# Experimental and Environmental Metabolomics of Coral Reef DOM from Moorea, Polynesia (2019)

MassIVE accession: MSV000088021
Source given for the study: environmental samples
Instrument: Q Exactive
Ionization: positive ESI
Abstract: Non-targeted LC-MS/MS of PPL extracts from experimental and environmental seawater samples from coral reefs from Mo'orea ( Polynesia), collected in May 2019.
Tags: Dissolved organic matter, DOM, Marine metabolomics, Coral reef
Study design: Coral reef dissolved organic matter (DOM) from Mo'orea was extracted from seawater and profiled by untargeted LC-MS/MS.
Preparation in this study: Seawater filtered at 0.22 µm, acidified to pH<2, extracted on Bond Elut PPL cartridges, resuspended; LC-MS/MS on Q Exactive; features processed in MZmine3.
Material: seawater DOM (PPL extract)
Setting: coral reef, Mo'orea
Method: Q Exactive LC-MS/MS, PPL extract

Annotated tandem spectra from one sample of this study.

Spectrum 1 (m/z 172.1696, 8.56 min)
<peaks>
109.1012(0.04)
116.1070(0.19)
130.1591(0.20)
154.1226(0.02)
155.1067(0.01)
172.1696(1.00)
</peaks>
Likely formula C10H21NO ([M+H]+, ion C10H22NO+).
Chance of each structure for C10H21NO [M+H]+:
- N,N-Dibutylacetamide, CCCCN(CCCC)C(C)=O: 0.17
- none of these: 0.83
Peak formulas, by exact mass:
- 109.1012: C8H13+
- 116.1070: C6H14NO+
- 130.1591: C8H20N+
- 172.1696: precursor

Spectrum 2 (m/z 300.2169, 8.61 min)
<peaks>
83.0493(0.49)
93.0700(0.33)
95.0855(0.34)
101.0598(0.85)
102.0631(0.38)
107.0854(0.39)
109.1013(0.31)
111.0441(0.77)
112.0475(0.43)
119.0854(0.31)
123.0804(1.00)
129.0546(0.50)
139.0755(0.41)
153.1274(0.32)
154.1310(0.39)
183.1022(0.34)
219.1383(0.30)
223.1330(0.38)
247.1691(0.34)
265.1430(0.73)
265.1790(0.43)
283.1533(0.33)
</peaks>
The ion is C16H30NO4+.
Peak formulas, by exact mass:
- 83.0493: C5H7O+
- 93.0700: C7H9+
- 95.0855: C7H11+
- 101.0598: C5H9O2+
- 107.0854: C8H11+
- 109.1013: C8H13+
- 111.0441: C6H7O2+
- 119.0854: C9H11+
- 123.0804: C8H11O+
- 129.0546: C6H9O3+
- 139.0755: C8H11O2+
- 153.1274: C10H17O+
- 183.1022: C10H15O3+
- 219.1383: C14H19O2+
- 223.1330: C13H19O3+
- 247.1691: C16H23O2+
- 265.1790: C16H25O3+

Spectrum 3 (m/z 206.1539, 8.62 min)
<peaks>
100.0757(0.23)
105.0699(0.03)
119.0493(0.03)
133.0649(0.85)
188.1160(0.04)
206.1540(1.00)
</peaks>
Likely formula C13H19NO ([M+H]+, ion C13H20NO+). Class: Benzene and substituted derivatives.
Peak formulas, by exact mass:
- 100.0757: C5H10NO+
- 105.0699: C8H9+
- 119.0493: C8H7O+
- 133.0649: C9H9O+
- 206.1540: precursor

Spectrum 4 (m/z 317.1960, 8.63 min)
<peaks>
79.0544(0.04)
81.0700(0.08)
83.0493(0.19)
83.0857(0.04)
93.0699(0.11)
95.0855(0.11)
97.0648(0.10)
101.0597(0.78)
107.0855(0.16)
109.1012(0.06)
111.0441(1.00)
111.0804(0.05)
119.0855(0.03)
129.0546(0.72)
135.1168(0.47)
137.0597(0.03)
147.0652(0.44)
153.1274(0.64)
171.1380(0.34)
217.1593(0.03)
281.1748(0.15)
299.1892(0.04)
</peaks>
Likely formula C16H28O6 ([M+H]+, ion C16H29O6+).
Peak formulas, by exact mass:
- 81.0700: C6H9+
- 83.0493: C5H7O+
- 83.0857: C6H11+
- 93.0699: C7H9+
- 95.0855: C7H11+
- 97.0648: C6H9O+
- 101.0597: C5H9O2+
- 107.0855: C8H11+
- 109.1012: C8H13+
- 111.0441: C6H7O2+
- 111.0804: C7H11O+
- 129.0546: C6H9O3+
- 135.1168: C10H15+
- 147.0652: C6H11O4+
- 153.1274: C10H17O+
- 171.1380: C10H19O2+
- 281.1748: C16H25O4+

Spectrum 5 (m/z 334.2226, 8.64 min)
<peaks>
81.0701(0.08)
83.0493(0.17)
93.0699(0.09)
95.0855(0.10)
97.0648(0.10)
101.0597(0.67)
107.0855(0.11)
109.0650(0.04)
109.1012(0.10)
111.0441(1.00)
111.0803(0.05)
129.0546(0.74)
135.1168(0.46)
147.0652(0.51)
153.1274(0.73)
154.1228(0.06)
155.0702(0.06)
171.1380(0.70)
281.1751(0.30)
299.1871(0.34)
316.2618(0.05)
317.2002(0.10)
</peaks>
Likely formula C16H28O6 ([M+NH4]+, ion C16H32NO6+).
Chance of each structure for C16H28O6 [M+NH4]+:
- O=C(O)CCCCCCCCCOC(=O)CCCCC(=O)O (in silico): 0.17
- none of these: 0.83
Peak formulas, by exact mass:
- 81.0701: C6H9+
- 83.0493: C5H7O+
- 93.0699: C7H9+
- 95.0855: C7H11+
- 97.0648: C6H9O+
- 101.0597: C5H9O2+
- 107.0855: C8H11+
- 109.0650: C7H9O+
- 109.1012: C8H13+
- 111.0441: C6H7O2+
- 111.0803: C7H11O+
- 129.0546: C6H9O3+
- 135.1168: C10H15+
- 147.0652: C6H11O4+
- 153.1274: C10H17O+
- 154.1228: C9H16NO+
- 155.0702: C8H11O3+
- 171.1380: C10H19O2+
- 281.1751: C16H25O4+

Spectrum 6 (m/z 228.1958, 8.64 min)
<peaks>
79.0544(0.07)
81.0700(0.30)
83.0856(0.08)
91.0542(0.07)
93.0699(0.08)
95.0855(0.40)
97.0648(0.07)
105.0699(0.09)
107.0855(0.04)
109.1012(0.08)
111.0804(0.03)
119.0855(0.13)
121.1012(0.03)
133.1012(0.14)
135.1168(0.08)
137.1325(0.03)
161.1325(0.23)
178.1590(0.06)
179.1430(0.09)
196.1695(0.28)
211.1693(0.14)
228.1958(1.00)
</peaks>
The ion is C13H26NO2+.
Peak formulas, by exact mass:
- 79.0544: C6H7+
- 81.0700: C6H9+
- 83.0856: C6H11+
- 91.0542: C7H7+
- 93.0699: C7H9+
- 95.0855: C7H11+
- 97.0648: C6H9O+
- 105.0699: C8H9+
- 107.0855: C8H11+
- 109.1012: C8H13+
- 111.0804: C7H11O+
- 119.0855: C9H11+
- 133.1012: C10H13+
- 135.1168: C10H15+
- 137.1325: C10H17+
- 161.1325: C12H17+
- 178.1590: C12H20N+
- 179.1430: C12H19O+
- 196.1695: C12H22NO+
- 211.1693: C13H23O2+
- 228.1958: precursor

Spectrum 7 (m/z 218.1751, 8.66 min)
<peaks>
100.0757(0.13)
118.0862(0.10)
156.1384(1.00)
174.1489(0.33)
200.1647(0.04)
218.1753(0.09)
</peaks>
The ion is C11H24NO3+.
Peak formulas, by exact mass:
- 100.0757: C5H10NO+
- 118.0862: C5H12NO2+
- 156.1384: C9H18NO+
- 174.1489: C9H20NO2+
- 200.1647: C11H22NO2+
- 218.1753: precursor

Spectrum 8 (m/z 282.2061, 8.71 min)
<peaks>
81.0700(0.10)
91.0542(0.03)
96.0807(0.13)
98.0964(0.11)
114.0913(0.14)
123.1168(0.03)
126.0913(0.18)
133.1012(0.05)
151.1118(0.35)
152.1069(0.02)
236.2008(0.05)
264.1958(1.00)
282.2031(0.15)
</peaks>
The ion is C16H28NO3+.
Peak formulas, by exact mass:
- 81.0700: C6H9+
- 96.0807: C6H10N+
- 98.0964: C6H12N+
- 114.0913: C6H12NO+
- 126.0913: C7H12NO+
- 133.1012: C10H13+
- 151.1118: C10H15O+
- 236.2008: C15H26NO+
- 264.1958: C16H26NO2+
- 282.2031: precursor

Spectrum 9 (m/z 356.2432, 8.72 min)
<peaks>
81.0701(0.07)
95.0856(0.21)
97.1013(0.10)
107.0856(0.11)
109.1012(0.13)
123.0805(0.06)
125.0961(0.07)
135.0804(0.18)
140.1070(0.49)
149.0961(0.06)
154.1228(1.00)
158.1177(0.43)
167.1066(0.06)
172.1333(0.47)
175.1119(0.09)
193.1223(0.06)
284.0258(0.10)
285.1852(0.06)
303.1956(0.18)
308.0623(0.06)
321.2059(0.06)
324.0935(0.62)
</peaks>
Likely formula C19H33NO5 ([M+H]+, ion C19H34NO5+).
Peak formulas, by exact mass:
- 81.0701: C6H9+
- 95.0856: C7H11+
- 97.1013: C7H13+
- 107.0856: C8H11+
- 109.1012: C8H13+
- 123.0805: C8H11O+
- 125.0961: C8H13O+
- 135.0804: C9H11O+
- 140.1070: C8H14NO+
- 149.0961: C10H13O+
- 154.1228: C9H16NO+
- 158.1177: C8H16NO2+
- 167.1066: C10H15O2+
- 172.1333: C9H18NO2+
- 175.1119: C12H15O+
- 193.1223: C12H17O2+
- 285.1852: C19H25O2+
- 303.1956: C19H27O3+
- 321.2059: C19H29O4+

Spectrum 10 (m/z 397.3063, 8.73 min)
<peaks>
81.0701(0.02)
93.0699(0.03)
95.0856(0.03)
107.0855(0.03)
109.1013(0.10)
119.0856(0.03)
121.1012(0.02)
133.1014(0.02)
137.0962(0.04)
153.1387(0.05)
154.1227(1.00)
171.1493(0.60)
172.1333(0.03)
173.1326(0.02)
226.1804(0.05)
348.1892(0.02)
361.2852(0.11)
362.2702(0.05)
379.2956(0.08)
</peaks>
Likely formula C22H40N2O4 ([M+H]+, ion C22H41N2O4+).
Chance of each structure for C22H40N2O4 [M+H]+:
- NC(=O)CC1(CNC(=O)CCCCCCCCCCCC(=O)O)CCCCC1 (in silico): 0.11
- none of these: 0.89
Peak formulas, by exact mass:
- 109.1013: C8H13+
- 153.1387: C9H17N2+
- 154.1227: C9H16NO+
- 171.1493: C9H19N2O+
- 226.1804: C13H24NO2+
- 361.2852: C22H37N2O2+
- 379.2956: C22H39N2O3+

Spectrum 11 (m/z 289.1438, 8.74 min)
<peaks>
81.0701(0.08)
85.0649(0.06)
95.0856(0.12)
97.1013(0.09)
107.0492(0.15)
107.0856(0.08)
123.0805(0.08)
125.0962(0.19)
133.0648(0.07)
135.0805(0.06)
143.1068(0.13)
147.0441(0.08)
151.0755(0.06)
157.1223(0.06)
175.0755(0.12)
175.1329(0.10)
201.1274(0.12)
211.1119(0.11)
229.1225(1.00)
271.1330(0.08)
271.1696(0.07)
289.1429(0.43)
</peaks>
The ion is C17H21O4+.
Peak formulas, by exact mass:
- 81.0701: C6H9+
- 85.0649: C5H9O+
- 95.0856: C7H11+
- 97.1013: C7H13+
- 107.0492: C7H7O+
- 107.0856: C8H11+
- 123.0805: C8H11O+
- 125.0962: C8H13O+
- 133.0648: C9H9O+
- 135.0805: C9H11O+
- 143.1068: C8H15O2+
- 147.0441: C9H7O2+
- 151.0755: C9H11O2+
- 157.1223: C9H17O2+
- 175.0755: C11H11O2+
- 201.1274: C14H17O+
- 211.1119: C15H15O+
- 229.1225: C15H17O2+
- 271.1330: C17H19O3+
- 289.1429: precursor

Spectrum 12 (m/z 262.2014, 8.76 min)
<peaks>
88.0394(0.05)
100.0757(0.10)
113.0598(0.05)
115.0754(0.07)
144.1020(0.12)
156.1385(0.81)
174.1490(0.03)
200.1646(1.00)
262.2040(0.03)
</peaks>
The ion is C13H28NO4+.
Peak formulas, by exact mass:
- 88.0394: C3H6NO2+
- 100.0757: C5H10NO+
- 113.0598: C6H9O2+
- 115.0754: C6H11O2+
- 144.1020: C7H14NO2+
- 156.1385: C9H18NO+
- 200.1646: C11H22NO2+
- 262.2040: precursor
